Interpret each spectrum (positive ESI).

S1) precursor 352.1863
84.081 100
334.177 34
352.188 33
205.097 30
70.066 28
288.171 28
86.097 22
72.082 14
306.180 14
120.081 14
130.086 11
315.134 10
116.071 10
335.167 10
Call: Ion formula C17H26N3O5+; adduct and structure open. Estimated probability 0.98. Observed at 43 s.

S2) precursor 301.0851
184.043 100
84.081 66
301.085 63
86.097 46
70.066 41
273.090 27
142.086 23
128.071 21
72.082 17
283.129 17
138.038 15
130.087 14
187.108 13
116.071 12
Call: Ion C12H17N2O5S+, likely [M+H]+ of C12H16N2O5S; structure open. Estimated probability 0.75. Observed at 49 s.

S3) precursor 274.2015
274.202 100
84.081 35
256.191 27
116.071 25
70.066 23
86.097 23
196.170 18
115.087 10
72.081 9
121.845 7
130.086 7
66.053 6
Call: Ion C14H28NO4+, likely [M+H]+ of C14H27NO4; structure open. Estimated probability 0.70. Observed at 60 s.
Structure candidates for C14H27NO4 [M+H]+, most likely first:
  2-(nonylamino)pentanedioic acid, CCCCCCCCCNC(CCC(=O)O)C(=O)O (12%)
  CC1NC(CCCCCC(O)CC(=O)O)CCC1O (in silico) (4%)
  other (84%)

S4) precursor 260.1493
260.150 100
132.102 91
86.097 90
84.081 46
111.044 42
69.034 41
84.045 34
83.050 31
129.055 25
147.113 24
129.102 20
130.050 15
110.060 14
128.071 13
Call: Tentative composition C12H22NO5+. Estimated probability 0.67. Observed at 64 s.

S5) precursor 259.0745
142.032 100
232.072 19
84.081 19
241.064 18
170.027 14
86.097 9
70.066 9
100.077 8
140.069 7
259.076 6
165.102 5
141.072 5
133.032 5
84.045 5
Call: Ion formula C10H15N2O4S+; adduct and structure open. Estimated probability 0.99. Observed at 69 s.

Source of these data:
Organism or sample type: Rattus norvegicus
Mass spectrometer: Q Exactive
Run details: treatment: prebiotic diet (GOS and polydextrose); time: time point 1; method: C18 reverse phase, positive mode, Q Exactive; extract: methanol-water methanol-water (1:1); strain: Sprague Dawley; latitude and longitude as deposited: 42.06 N, 87.67 W; material: feces
Dataset: ONR Primary - Stool and Plasma
Keywords: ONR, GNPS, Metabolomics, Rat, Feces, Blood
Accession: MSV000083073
